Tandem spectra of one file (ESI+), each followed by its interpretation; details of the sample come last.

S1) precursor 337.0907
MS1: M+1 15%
163.0391 999 C9H7O3+
89.0386 497 C7H5+
135.0441 373 C8H7O2+
337.0914 245 C16H17O8+ precursor
117.0336 242 C8H5O+
145.0286 162 C9H5O2+
95.0492 155 C6H7O+
105.0448 66
107.0492 60 C7H7O+
79.0543 50 C6H7+
67.0543 43 C5H7+
111.0442 41 C6H7O2+
65.0385 37
-> C16H17O8+; most likely C16H16O8 as [M+H]+. No structure assigned. Class: Cinnamic acids and derivatives. Confidence 0.77. Elutes at 176 s. Collision energy 60.
Chance of each structure for C16H16O8 [M+H]+: Dactylifric acid, O=C(C=Cc1ccc(O)c(O)c1)OC1C=C(C(=O)O)CC(O)C1O, p=14%; 3-Caffeoylquinic acid lactone, O=C(C=Cc1ccc(O)c(O)c1)OC1CC2(O)CC(OC2=O)C1O, p=9%; 4-o-caffeoylshikimic acid, O=C(C=Cc1ccc(O)c(O)c1)OC1C(O)C=C(C(=O)O)CC1O, p=7%; O=C(C=Cc1ccc(O)c(O)c1)OC12CC(O)C(O)C(C1)OC2=O, p=5%; other, p=65%

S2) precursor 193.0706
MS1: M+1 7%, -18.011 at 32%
83.0492 999 C5H7O+
95.0492 816 C6H7O+ (loss of CH6O5)
111.0442 709 C6H7O2+ (loss of CH6O4)
69.0335 582 C4H5O+
129.0546 468 C6H9O3+ (loss of CH2O2 + H2O)
67.0543 307 C5H7+
65.0386 290 C5H5+
139.0392 247 C7H7O3+ (loss of 3 H2O)
85.0284 220 C4H5O2+
55.0544 219 C4H7+
93.0335 218 C6H5O+
105.0450 148
147.0655 140 C6H11O4+ (loss of CH2O2)
150.0313 121
-> Quinic acid, C7H12O6, [M+H]+, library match (level 2). SMILES C(=O)(O)C1(O)CC(O)C(O)C(O)C1. (Organooxygen compounds). Elutes at 167 s. Collision energy 60.

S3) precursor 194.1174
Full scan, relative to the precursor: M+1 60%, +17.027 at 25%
135.0441 999 C8H7O2+ (loss of C3H9N)
107.0492 863 C7H7O+ (loss of C4H9NO)
194.1178 827 C11H16NO2+ precursor
148.1122 589 C10H14N+ (loss of CH2O2)
58.0653 213 C3H8N+
79.0542 134 C6H7+
176.1072 130
95.0492 100 C6H7O+ (loss of C5H9NO)
120.0810 93
105.0448 66
103.0542 64
117.9797 59
119.0728 58
116.9718 53
-> C11H15NO2, [M+H]+: CCCNC(C(=O)O)c1ccccc1 or an isomer (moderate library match). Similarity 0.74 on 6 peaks. Elutes at 169 s. Collision energy 60.

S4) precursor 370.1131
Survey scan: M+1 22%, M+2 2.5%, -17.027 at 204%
95.0492 999 C6H7O+
179.0340 877 C9H7O4+
133.0285 743 C8H5O2+
83.0492 500 C5H7O+
111.0441 478 C6H7O2+
105.0336 424 C7H5O+
67.0543 313 C5H7+
151.0390 306 C8H7O3+
107.0493 300 C7H7O+
139.0391 279 C7H7O3+
77.0386 267 C6H5+
105.0446 238
123.0441 235 C7H7O2+
161.0233 220 C9H5O3+
-> Ion formula C16H20NO9+; adduct and structure open. Confidence 0.99. Elutes at 168 s. Collision energy 60.

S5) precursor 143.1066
79.0543 999 C6H7+ (loss of C2H8O2)
125.0234 657
97.0285 536
69.0335 501 C4H5O+ (loss of C4H10O)
81.0699 480 C6H9+ (loss of C2H6O2)
91.0542 422 C7H7+ (loss of CH8O2)
95.0856 358 C7H11+ (loss of CH4O2)
69.0699 294 C5H9+ (loss of C3H6O2)
55.0545 291 C4H7+ (loss of C4H8O2)
67.0543 290 C5H7+ (loss of C3H8O2)
71.0492 190 C4H7O+ (loss of C4H8O)
97.0647 177 C6H9O+ (loss of C2H6O)
83.0490 163 C5H7O+ (loss of C3H8O)
107.0856 153 C8H11+ (loss of 2 H2O)
-> C8H15O2+; most likely C8H14O2 as [M+H]+. No structure assigned. Confidence 0.94. Elutes at 171 s. Collision energy 60.

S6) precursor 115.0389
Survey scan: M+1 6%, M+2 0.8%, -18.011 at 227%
69.0335 999 C4H5O+ (loss of CH2O2)
69.0699 814
87.0078 678 C3H3O3+ (loss of C2H4)
115.0391 514 C5H7O3+ precursor
97.0648 436
97.0285 407 C5H5O2+ (loss of H2O)
57.0337 384 C3H5O+ (loss of C2H2O2)
75.0441 334
85.0284 332 C4H5O2+ (loss of CH2O)
59.0493 312 C3H7O+ (loss of C2O2)
87.0442 231 C4H7O2+ (loss of CO)
64.9273 229
55.0181 188 C3H3O+ (loss of C2H4O2)
71.0128 181 C3H3O2+ (loss of C2H4O)
-> C5H7O3+; most likely C5H6O3 as [M+H]+. No structure assigned. Confidence 0.95. Elutes at 199 s. Collision energy 60.
Chance of each structure for C5H6O3 [M+H]+: CC1=C(O)C(=O)CO1, p=20%; 3,4-dihydrodioxepin-5-one, O=C1C=COOCC1, p=10%; 2H-pyran-4,5-diol, OC1=CCOC=C1O, p=5%; 2,7-dioxabicyclo[4.1.0]heptan-5-one, O=C1CCOC2OC12, p=5%; other, p=60%

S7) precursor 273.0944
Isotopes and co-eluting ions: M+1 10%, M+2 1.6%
185.0422 999 C6H10NaO5+ (loss of C4H8O2)
273.0957 955 C10H18NaO7+ precursor
111.0420 127 C4H8NaO2+
67.0543 116 C5H7+
58.9433 77
63.0921 75
-> Ion formula C10H18NaO7+; adduct and structure open. Confidence 0.93. Elutes at 164 s. Collision energy 60.
Chance of each structure for C10H18O7 [M+Na]+: [(2S,3R,5S,6R)-2,3,4,5,6-pentahydroxycyclohexyl] butanoate, CCCC(=O)OC1C(O)C(O)C(O)C(O)C1O, p=6%; CC(C)C(=O)OC1OC(CO)C(O)C(O)C1O (in silico), p=5%; other, p=89%

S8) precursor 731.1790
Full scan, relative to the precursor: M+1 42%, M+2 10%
377.0848 999 C16H18NaO9+
215.0527 500 C7H12NaO6+
163.0391 313 C9H7O3+
185.0211 276 C9H6NaO3+
89.0386 148 C7H5+
135.0441 135 C8H7O2+
359.0739 124 C16H16NaO8+
197.0423 112 C7H10NaO5+
117.0336 78 C8H5O+
145.0284 69 C9H5O2+
179.0318 33
-> Ion formula C32H36NaO18+; adduct and structure open. Class: Organooxygen compounds. Confidence 0.98. Elutes at 176 s. Collision energy 60.

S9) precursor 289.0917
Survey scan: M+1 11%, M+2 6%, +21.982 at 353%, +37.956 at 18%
127.0391 999 C6H7O3+
85.0285 98 C4H5O2+
69.0335 54 C4H5O+
109.0285 35
97.0286 34
81.0336 33
-> Ion formula C12H17O8+; adduct and structure open. Confidence 1.00. Elutes at 138 s. Collision energy 60.

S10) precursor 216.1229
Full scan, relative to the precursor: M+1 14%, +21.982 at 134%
216.1232 999 C10H18NO4+ precursor
70.0652 170 C4H8N+
97.0648 140 C6H9O+
112.0759 99 C6H10NO+
57.0337 67 C3H5O+
95.0494 57 C6H7O+
108.0807 52 C7H10N+
84.0806 44 C5H10N+
69.0698 42 C5H9+
72.0443 39 C3H6NO+
126.0912 39 C7H12NO+ (loss of C3H6O3)
198.0753 36
94.0653 31 C6H8N+
67.0540 30 C5H7+
-> C10H18NO4+; most likely C10H17NO4 as [M+H]+. No structure assigned. Confidence 0.72. Elutes at 176 s. Collision energy 60.

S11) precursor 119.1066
55.0545 999 C4H7+ (loss of C2H8O2)
105.0034 685
86.9928 350
83.0856 333 C6H11+ (loss of 2 H2O)
91.0543 182
68.9822 111
56.9423 91
104.9634 85
90.9478 69
72.9372 49
59.9303 34
65.0386 32
-> C6H15O2+; most likely C6H14O2 as [M+H]+. No structure assigned. Confidence 0.99. Elutes at 198 s. Collision energy 60.
Chance of each structure for C6H14O2 [M+H]+: 1,6-hexanediol, OCCCCCCO, p=23%; 1,5-Hexanediol, CC(O)CCCCO, p=8%; 1,2-Hexanediol, CCCCC(O)CO, p=3%; 2,5-Hexanediol, CC(O)CCC(C)O, p=3%; other, p=63%

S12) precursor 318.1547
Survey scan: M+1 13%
85.0284 999 C4H5O2+
121.0649 422 C8H9O+
69.0336 266 C4H5O+
97.0286 248 C5H5O2+
145.0497 204 C6H9O4+
127.0392 175 C6H7O3+
81.0336 135 C5H5O+
61.0285 116 C2H5O2+
187.0756 69 C12H11O2+
91.0542 62
57.0337 62 C3H5O+
109.0285 58 C6H5O2+
93.0699 52 C7H9+
95.0496 49
-> Neutral formula C14H20O7 ([M+NH4]+); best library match Salidroside, SMILES OCC1OC(OCCc2ccc(O)cc2)C(O)C(O)C1O. The spectrum does not separate it from 2-[4-(2-hydroxyethyl)phenoxy]-6-(hydroxymethyl)oxane-3,4,5-triol (OCCc1ccc(OC2OC(CO)C(O)C(O)C2O)cc1). Elutes at 172 s. Collision energy 60.

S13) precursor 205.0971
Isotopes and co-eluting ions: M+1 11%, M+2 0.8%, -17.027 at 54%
118.0652 999 C8H8N+ (loss of C3H5NO2)
146.0602 850 C9H8NO+ (loss of C2H5NO)
188.0708 743 C11H10NO2+ (loss of NH3)
143.0731 242 C10H9N+•
144.0809 236 C10H10N+ (loss of CH3NO2)
115.0543 235 C9H7+ (loss of C2H6N2O2)
91.0543 231 C7H7+
132.0809 172 C9H10N+ (loss of C2H3NO2)
117.0574 162 C8H7N+•
142.0653 115 C10H8N+ (loss of CH5NO2)
130.0652 112 C9H8N+ indolylmethyl (quinolinium)
159.0918 100 C10H11N2+ tryptophan immonium
170.0601 87 C11H8NO+ (loss of H2O + NH3)
117.0701 62
-> C11H12N2O2, seen as [M+H]+. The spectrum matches Tryptophan, [nH]1cc(CC(N)C(=O)O)c2ccccc12 (MSI level 2). (Organoheterocyclic compounds / Indoles and derivatives). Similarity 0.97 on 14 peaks. Elutes at 187 s. Collision energy 60.

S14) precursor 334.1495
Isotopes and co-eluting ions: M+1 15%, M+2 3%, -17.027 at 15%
137.0598 999 C8H9O2+
91.0543 446 C7H7+
85.0285 437 C4H5O2+
119.0493 142 C8H7O+
69.0335 137 C4H5O+
97.0284 115 C5H5O2+
145.0497 66 C6H9O4+
61.0285 66 C2H5O2+
81.0336 54 C5H5O+
127.0391 50 C6H7O3+
65.0386 43 C5H5+
-> C14H24NO8+; most likely C14H20O8 as [M+NH4]+. No structure assigned. Class: Organooxygen compounds. Confidence 0.99. Elutes at 173 s. Collision energy 60.
Chance of each structure for C14H20O8 [M+NH4]+: 2-Hydroxy-4-(2-hydroxyethyl)phenyl-beta-D-glucopyranoside, OCCc1ccc(OC2OC(CO)C(O)C(O)C2O)c(O)c1, p=20%; Cimidahurinine, OCCc1ccc(O)c(OC2OC(CO)C(O)C(O)C2O)c1, p=9%; other, p=71%

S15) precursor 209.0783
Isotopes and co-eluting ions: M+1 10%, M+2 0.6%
209.0783 999 C9H14NaO4+ precursor
69.0333 126 C4H5O+
56.9647 102
121.0628 62 C6H10NaO+ (loss of C3H4O3)
83.0489 54 C5H7O+
93.0697 45 C7H9+
85.0281 44 C4H5O2+
79.0539 44 C6H7+
111.0445 41 C6H7O2+ (loss of C3H7NaO2)
91.0542 41 C7H7+
116.9662 37
150.0436 35
163.0845 34
89.0387 33 C7H5+
-> Ion formula C9H14NaO4+; adduct and structure open. This ion alone may not settle the call. Confidence 0.97. Elutes at 187 s. Collision energy 60.

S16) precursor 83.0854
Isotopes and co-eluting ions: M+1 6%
55.0545 999 C4H7+ (loss of C2H4)
83.0856 244 C6H11+ precursor
53.0389 55 C4H5+ (loss of C2H6)
-> Ion formula C6H11+; adduct and structure open. Confidence 0.99. Elutes at 195 s. Collision energy 60.

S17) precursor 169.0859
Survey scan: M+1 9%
109.0649 999 C7H9O+ (loss of C2H4O2)
123.0805 748 C8H11O+ (loss of CH2O2)
81.0699 730 C6H9+ (loss of C3H4O3)
151.0391 643
79.0543 344 C6H7+ (loss of C3H6O3)
67.0543 172 C5H7+
111.0441 115 C6H7O2+ (loss of C3H6O)
95.0492 114 C6H7O+ (loss of C3H6O2)
68.9971 108 C3HO2+
169.0863 76 C9H13O3+ precursor
65.0386 63 C5H5+
69.0335 38
104.9632 34
127.0757 33
-> Ion formula C9H13O3+; adduct and structure open. Confidence 1.00. Elutes at 188 s. Collision energy 60.

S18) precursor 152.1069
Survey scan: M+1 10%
91.0543 999 C7H7+ (loss of C2H7NO)
152.1071 76 C9H14NO+ precursor
58.0653 36
65.0386 34
-> Ion formula C9H14NO+; adduct and structure open. Confidence 0.99. Elutes at 161 s. Collision energy 60.

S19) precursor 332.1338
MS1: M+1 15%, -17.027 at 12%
85.0285 999 C4H5O2+
107.0492 435 C7H7O+
69.0336 262 C4H5O+
97.0285 260 C5H5O2+
145.0497 250 C6H9O4+
127.0389 216 C6H7O3+
61.0285 111 C2H5O2+
81.0336 108 C5H5O+
57.0336 96 C3H5O+
109.0287 77 C6H5O2+
91.0391 51 C3H7O3+
153.0544 50 C8H9O3+
73.0288 43 C3H5O2+
55.0180 35
-> C14H22NO8+; most likely C14H18O8 as [M+NH4]+. No structure assigned. Class: Organooxygen compounds. Confidence 0.97. Elutes at 174 s. Collision energy 60.
Chance of each structure for C14H18O8 [M+NH4]+: O=C(O)Cc1ccc(OC2OC(CO)C(O)C(O)C2O)cc1, p=14%; 2-Hydroxyphenylacetic acid O-b-glucoside, O=C(O)Cc1ccccc1OC1OC(CO)C(O)C(O)C1O, p=3%; other, p=83%

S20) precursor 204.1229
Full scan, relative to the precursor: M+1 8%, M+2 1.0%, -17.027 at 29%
109.0649 999 C7H9O+ (loss of C2H9NO3)
81.0699 469 C6H9+
169.0860 436 C9H13O3+ (loss of H2O + NH3)
123.0805 331 C8H11O+ (loss of CH7NO3)
158.0814 244 C7H12NO3+ (loss of C2H6O)
72.0808 227
79.0542 185 C6H7+
111.0443 90 C6H7O2+ (loss of C3H11NO2)
140.0710 89
141.0910 74 C8H13O2+ (loss of CH5NO2)
98.0602 47
127.0757 46 C7H11O2+ (loss of C2H7NO2)
55.0544 45 C4H7+
70.0652 44
-> Ion formula C9H18NO4+; adduct and structure open. Confidence 1.00. Elutes at 189 s. Collision energy 60.

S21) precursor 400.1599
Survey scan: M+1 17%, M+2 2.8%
163.0391 999 C9H7O3+
135.0440 273 C8H7O2+
89.0386 257 C7H5+
117.0334 142 C8H5O+
145.0289 130 C9H5O2+
107.0491 31
-> C18H26NO9+; most likely C18H22O9 as [M+NH4]+. No structure assigned. Class: Cinnamic acids and derivatives. Confidence 0.88. Elutes at 169 s. Collision energy 60.
Chance of each structure for C18H22O9 [M+NH4]+: Ethyl chlorogenate, CCOC(=O)C1(O)CC(O)C(O)C(OC(=O)C=Cc2ccc(O)c(O)c2)C1, p=17%; CC1(C)OCC(C(CC(O)C(=O)O)OC(=O)C=Cc2ccc(O)c(O)c2)O1, p=4%; CCOC(=O)OC1(OC(=O)C=Cc2ccc(O)c(O)c2)CCC(O)(O)CC1, p=4%; Ethyl 4-O-caffeoylquinate, CCOC(=O)C1(O)CC(O)C(OC(=O)C=Cc2ccc(O)c(O)c2)C(O)C1, p=3%; other, p=72%

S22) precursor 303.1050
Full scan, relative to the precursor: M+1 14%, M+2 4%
303.1056 999 C11H20NaO8+ precursor
141.0522 381 C5H10NaO3+
185.0421 304 C6H10NaO5+
114.0917 107
203.0537 106 C6H12NaO6+
121.0285 62 C7H5O2+
241.1558 57
69.0335 41 C4H5O+
85.0283 36 C4H5O2+
138.8786 33
91.0544 28 C7H7+
-> C11H20NaO8+; most likely C11H20O8 as [M+Na]+. No structure assigned. Confidence 0.98. Elutes at 174 s. Collision energy 60.

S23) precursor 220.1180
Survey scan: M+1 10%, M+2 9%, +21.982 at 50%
90.0551 999 C3H8NO2+
202.1076 299 C9H16NO4+ (loss of H2O)
70.0288 221 C3H4NO+
184.0971 207 C9H14NO3+ (loss of 2 H2O)
220.1180 195 C9H18NO5+ precursor
124.0759 192 C7H10NO+ (loss of C2H8O4)
98.0237 186 C4H4NO2+
116.0343 160 C4H6NO3+
72.0444 157 C3H6NO+
67.0543 154 C5H7+
95.0492 117 C6H7O+
85.0649 105 C5H9O+
57.0701 92 C4H9+
103.0755 83 C5H11O2+
-> C9H17NO5, seen as [M+H]+. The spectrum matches pantothenic acid, CC(C)(CO)C(O)C(=O)NCCC(=O)O (MSI level 2). (Organic oxygen compounds > Organooxygen compounds). Elutes at 160 s. Collision energy 60.

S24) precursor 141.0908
95.0856 999 C7H11+ (loss of CH2O2)
81.0335 968 C5H5O+ (loss of C3H8O)
99.0804 856 C6H11O+ (loss of C2H2O)
109.0284 640
67.0543 625 C5H7+ (loss of C3H6O2)
53.0388 438 C4H5+ (loss of C4H8O2)
95.0491 433 C6H7O+ (loss of C2H6O)
123.0805 416 C8H11O+ (loss of H2O)
116.9720 380
141.0913 331 C8H13O2+ precursor
113.0238 319
82.9470 277
81.0700 214 C6H9+ (loss of C2H4O2)
71.0491 205 C4H7O+ (loss of C4H6O)
-> Ion formula C8H13O2+; adduct and structure open. Confidence 1.00. Elutes at 185 s. Collision energy 60.

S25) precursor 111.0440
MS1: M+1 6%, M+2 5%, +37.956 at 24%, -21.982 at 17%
111.0442 999 C6H7O2+ precursor
83.0492 315 C5H7O+ (loss of CO)
97.0077 315
55.0545 228 C4H7+ (loss of C2O2)
95.0128 161 C5H3O2+ (loss of CH4)
78.9972 93
96.0206 92 C5H4O2+•
65.0386 82 C5H5+ (loss of CH2O2)
68.0257 72
69.0337 68 C4H5O+ (loss of C2H2O)
55.0181 57 C3H3O+ (loss of C3H4O)
69.0698 49
67.0542 39 C5H7+ (loss of CO2)
94.0287 35
-> Ion formula C6H7O2+; adduct and structure open. May be an in-source fragment. Confidence 1.00. Elutes at 164 s. Collision energy 60.

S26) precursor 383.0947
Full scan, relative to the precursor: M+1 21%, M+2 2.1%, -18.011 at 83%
383.0952 999 C15H20NaO10+ precursor
203.0529 715 C6H12NaO6+
185.0422 497 C6H10NaO5+
221.0415 392 C9H10NaO5+
185.0262 71
201.8601 54
57.0700 52 C4H9+
160.9570 51
154.0910 47
-> C15H20NaO10+; most likely C15H20O10 as [M+Na]+. No structure assigned. Confidence 0.97. Elutes at 196 s. Collision energy 60.
Chance of each structure for C15H20O10 [M+Na]+: O=C(O)C(Cc1ccc(O)c(O)c1)OC1OC(CO)C(O)C(O)C1O, p=12%; other, p=88%

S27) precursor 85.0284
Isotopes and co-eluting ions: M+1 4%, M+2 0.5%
85.0285 999 C4H5O2+ precursor
57.0337 252 C3H5O+ (loss of CO)
55.0181 137 C3H3O+ (loss of CH2O)
56.9650 106
-> Ion formula C4H5O2+; adduct and structure open. Confidence 0.99. Elutes at 188 s. Collision energy 60.

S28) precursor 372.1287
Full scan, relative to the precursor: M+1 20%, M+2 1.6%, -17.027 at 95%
163.0391 999 C9H7O3+
89.0386 518 C7H5+
135.0441 375 C8H7O2+
117.0336 238 C8H5O+
145.0286 144 C9H5O2+
79.0543 54 C6H7+
107.0492 45 C7H7O+
95.0492 38
63.0230 34
-> C16H22NO9+; most likely C16H18O9 as [M+NH4]+. No structure assigned. Class: Cinnamic acids and derivatives. Confidence 0.95. Elutes at 165 s. Collision energy 60.
Chance of each structure for C16H18O9 [M+NH4]+: Chlorogenic Acid, O=C(C=Cc1ccc(O)c(O)c1)OC1CC(O)(C(=O)O)CC(O)C1O, p=10%; other, p=90%

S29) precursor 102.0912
102.0914 999 C5H12NO+ precursor
57.0701 511 C4H9+ (loss of CH3NO)
74.0964 354 C4H12N+ (loss of CO)
74.0601 255 C3H8NO+ (loss of C2H4)
58.0653 251 C3H8N+ (loss of C2H4O)
85.0648 108 C5H9O+ (loss of NH3)
72.0808 74 C4H10N+ (loss of CH2O)
57.0336 51 C3H5O+ (loss of C2H7N)
85.0284 49
84.0808 34 C5H10N+ (loss of H2O)
60.0444 27 C2H6NO+ (loss of C3H6)
56.0495 22 C3H6N+ (loss of C2H6O)
59.0367 16
-> Ion formula C5H12NO+; adduct and structure open. Class: Fatty Acyls. Confidence 1.00. Elutes at 191 s. Collision energy 60.

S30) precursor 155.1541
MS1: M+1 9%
155.1544 999 C9H19N2+ precursor
73.0761 961 C3H9N2+ (loss of C6H10)
55.0544 172 C4H7+
83.0855 120 C6H11+ (loss of C3H8N2)
67.0543 49 C5H7+ (loss of C4H12N2)
81.0700 40 C6H9+ (loss of C3H10N2)
95.0491 35
109.0649 31
-> Ion formula C9H19N2+; adduct and structure open. Confidence 0.99. Elutes at 197 s. Collision energy 60.

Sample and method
Sample origin: Cormus domestica
Mass spectrometer: Thermo Q Exactive Orbitrap
This injection: method: positive mode, data-dependent top5 MS2; extract: ethanol:water 4:1; time: T2 (ripening stage 2); material: fruit; chromatography: Reversed phase; ACQUITY UPLC BEH C18 (100 x 2.1mm,1.7um)
Study: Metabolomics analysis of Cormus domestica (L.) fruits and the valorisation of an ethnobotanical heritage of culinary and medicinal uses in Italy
